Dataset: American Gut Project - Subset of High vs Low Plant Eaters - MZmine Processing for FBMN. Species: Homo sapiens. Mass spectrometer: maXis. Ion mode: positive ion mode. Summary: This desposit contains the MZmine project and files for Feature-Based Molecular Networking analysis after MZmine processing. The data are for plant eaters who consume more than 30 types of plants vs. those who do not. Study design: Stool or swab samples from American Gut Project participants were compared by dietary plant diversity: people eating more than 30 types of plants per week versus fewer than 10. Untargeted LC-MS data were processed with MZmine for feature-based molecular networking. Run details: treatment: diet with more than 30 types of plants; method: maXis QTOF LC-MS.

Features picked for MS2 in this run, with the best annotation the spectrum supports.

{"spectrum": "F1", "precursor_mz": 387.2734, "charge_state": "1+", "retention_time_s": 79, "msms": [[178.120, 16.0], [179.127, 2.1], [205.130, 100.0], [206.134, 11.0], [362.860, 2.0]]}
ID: Peaks explained: 205.130 C10H18N2NaO+, 178.120 C9H17NNaO+. The ion is C20H36N4NaO2+.

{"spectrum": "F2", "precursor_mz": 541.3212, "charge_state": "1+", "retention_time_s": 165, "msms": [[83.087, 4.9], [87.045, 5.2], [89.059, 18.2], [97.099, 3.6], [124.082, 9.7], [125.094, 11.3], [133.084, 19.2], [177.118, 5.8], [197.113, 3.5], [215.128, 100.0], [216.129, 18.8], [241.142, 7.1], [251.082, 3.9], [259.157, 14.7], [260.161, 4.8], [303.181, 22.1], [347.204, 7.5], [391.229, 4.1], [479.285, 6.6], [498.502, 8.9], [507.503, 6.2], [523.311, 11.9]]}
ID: Peaks explained: 523.311 C25H47O11+, 347.204 C17H31O7+, 241.142 C13H21O4+, 215.128 C11H19O4+, 133.084 C6H13O3+, 89.059 C4H9O2+. Ion C25H49O12+, likely [M+H]+ of C25H48O12; structure open.
Ranked candidates for C25H48O12 [M+H]+: O=C(O)CCCCCCCC(=O)OCCOCCOCCOCCOCCOCCOCCOCCO (in silico): 19% | not listed: 81%

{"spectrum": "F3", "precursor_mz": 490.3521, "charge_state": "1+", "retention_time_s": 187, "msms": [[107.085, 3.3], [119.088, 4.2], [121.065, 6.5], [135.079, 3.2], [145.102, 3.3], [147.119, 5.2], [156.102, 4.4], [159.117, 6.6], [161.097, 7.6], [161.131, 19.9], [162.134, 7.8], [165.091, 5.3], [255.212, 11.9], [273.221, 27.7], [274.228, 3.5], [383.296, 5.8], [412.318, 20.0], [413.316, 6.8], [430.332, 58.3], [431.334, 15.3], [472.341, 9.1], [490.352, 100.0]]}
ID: Main product ions: 430.332 C27H44NO3+, 273.221 C19H29O+. Ion C29H48NO5+, likely [M+H]+ of C29H47NO5; structure open. Likely class: Steroids and steroid derivatives.
Ranked candidates for C29H47NO5 [M+H]+: CC(=O)OC1CC(CO)CNC12OC1CC3C4CCC5CC(O)CCC5(C)C4CCC3(C)C1C2C (in silico): 15% | CC(=O)OC1CCC2(C)C(CCC3C2CCC2(C)C3CC3OC4(NCC(CO)CC4O)C(C)C32)C1 (in silico): 3% | not listed: 82%

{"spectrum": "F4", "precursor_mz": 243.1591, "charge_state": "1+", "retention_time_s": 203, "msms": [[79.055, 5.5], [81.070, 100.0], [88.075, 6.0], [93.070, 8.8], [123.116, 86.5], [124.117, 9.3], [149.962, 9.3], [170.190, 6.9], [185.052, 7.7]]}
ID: Ion C13H23O4+, likely [M+H]+ of C13H22O4; structure open.

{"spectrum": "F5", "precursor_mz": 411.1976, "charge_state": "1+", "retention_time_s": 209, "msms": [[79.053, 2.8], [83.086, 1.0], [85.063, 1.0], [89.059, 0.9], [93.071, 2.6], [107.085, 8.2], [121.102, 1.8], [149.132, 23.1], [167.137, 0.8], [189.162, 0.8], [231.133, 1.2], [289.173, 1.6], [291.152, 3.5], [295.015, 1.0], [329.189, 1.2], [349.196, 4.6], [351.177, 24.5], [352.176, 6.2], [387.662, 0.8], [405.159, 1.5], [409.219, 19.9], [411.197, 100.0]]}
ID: Fragment formulas: 349.196 C18H30NaO5+, 149.132 C11H17+, 121.102 C9H13+, 107.085 C8H11+, 79.053 C6H7+. Ion C19H32NaO8+, likely [M+Na]+ of C19H32O8; structure open.

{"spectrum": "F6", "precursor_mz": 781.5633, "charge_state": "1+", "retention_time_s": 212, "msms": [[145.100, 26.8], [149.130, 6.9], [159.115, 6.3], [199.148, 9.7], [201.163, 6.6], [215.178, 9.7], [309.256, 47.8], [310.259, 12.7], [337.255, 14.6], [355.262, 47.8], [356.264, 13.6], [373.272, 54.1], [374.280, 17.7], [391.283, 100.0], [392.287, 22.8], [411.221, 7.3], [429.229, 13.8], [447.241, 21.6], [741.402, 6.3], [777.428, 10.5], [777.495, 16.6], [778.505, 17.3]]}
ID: Main product ions: 391.283 C24H39O4+, 373.272 C24H37O3+, 355.262 C24H35O2+, 309.256 C23H33+, 199.148 C15H19+, 145.100 C11H13+. The ion is C48H77O8+.

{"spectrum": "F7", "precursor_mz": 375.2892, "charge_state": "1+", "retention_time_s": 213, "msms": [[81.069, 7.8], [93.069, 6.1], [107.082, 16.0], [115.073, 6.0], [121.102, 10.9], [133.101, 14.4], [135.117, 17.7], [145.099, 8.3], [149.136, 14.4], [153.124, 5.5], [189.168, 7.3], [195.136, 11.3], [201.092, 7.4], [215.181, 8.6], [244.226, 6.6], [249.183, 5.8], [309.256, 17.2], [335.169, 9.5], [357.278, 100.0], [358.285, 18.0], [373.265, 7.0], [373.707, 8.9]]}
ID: Main product ions: 357.278 C24H37O2+, 309.256 C23H33+. The ion is C24H39O3+.

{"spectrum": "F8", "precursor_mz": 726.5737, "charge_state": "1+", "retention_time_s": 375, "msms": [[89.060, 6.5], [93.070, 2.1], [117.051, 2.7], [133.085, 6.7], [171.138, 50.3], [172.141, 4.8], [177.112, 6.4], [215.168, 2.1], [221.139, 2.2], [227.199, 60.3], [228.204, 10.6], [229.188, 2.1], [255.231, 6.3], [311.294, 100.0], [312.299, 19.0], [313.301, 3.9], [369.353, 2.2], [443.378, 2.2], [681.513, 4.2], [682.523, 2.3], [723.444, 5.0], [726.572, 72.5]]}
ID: Assigned ions: 681.513 C36H73O11+, 311.294 C20H39O2+, 255.231 C16H31O2+, 227.199 C14H27O2+, 171.138 C10H19O2+. Ion C38H80NO11+, likely [M+NH4]+ of C38H76O11; structure open. Likely class: Fatty Acyls.
Ranked candidates for C38H76O11 [M+NH4]+: CCCCCCCCCCCCCCCCCC(=O)OCCOCCOCCOCCOCCOCCOCCOCCOCCOCC: 49% | CCCCCCCCCCCCOCCOCCOCCOCCOCCOCCOCCOCCOCCOC(=O)CCCCCCC: 10% | CCCCCCCCC=CCCCCCCCCOCCOCCOCCOCCOCCOCCOCCOCCOCCOCCO: 9% | CCCCCCCCCCCC(=O)OCCOCCOCCOCCOCCOCCOCCOCCOCCOCCCCCCCC: 3% | not listed: 29%

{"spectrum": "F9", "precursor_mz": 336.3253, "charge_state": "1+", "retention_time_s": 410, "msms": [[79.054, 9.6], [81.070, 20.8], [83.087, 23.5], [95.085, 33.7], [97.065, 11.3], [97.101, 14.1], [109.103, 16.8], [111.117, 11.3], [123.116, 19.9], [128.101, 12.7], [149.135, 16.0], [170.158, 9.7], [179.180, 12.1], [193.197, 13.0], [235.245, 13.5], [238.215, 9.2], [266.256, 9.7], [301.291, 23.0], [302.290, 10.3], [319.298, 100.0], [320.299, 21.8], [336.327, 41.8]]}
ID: Peaks explained: 319.298 C22H39O+, 95.085 C7H11+, 81.070 C6H9+. The ion is C22H42NO+.

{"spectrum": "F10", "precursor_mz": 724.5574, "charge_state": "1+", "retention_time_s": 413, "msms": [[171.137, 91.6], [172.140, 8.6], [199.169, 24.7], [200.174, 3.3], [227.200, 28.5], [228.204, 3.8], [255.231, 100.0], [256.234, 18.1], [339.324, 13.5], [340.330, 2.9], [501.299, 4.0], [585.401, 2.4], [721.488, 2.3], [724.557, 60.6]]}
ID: Fragments: 255.231 C16H31O2+, 227.200 C14H27O2+, 171.137 C10H19O2+. Ion C38H78NO11+, likely [M+NH4]+ of C38H74O11; structure open. Likely class: Glycerolipids.
Ranked candidates for C38H74O11 [M+NH4]+: CCCCCCCCCCCCCC(=O)OCCOCCOCCOCCOCCOCCOCCOCCOC(=O)CCCCCCC (in silico): 18% | CCCCCCCCCCCC(=O)OCCOCCOCCOCCOCCOCCOCCOCCOC(=O)CCCCCCCCC: 4% | not listed: 78%

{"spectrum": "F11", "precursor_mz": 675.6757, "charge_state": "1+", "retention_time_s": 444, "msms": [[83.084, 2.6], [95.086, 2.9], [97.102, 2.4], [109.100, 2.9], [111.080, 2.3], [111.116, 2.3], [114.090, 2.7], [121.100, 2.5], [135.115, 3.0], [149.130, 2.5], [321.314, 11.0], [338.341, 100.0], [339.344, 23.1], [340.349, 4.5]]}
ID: Fragments: 338.341 C22H44NO+, 321.314 C22H41O+. The ion is C44H87N2O2+.

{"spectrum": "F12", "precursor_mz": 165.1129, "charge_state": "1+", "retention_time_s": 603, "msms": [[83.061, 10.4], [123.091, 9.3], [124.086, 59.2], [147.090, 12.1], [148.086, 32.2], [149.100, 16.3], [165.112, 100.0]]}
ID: Assigned ions: 148.086 C8H10N3+, 124.086 C6H10N3+, 123.091 C7H11N2+. Best ion formula, uncertain: C8H13N4+.

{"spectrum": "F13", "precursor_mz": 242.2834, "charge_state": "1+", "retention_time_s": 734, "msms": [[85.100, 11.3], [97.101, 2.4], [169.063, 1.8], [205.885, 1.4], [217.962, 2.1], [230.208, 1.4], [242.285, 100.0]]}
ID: Main product ions: 97.101 C7H13+, 85.100 C6H13+. The ion is C16H36N+.
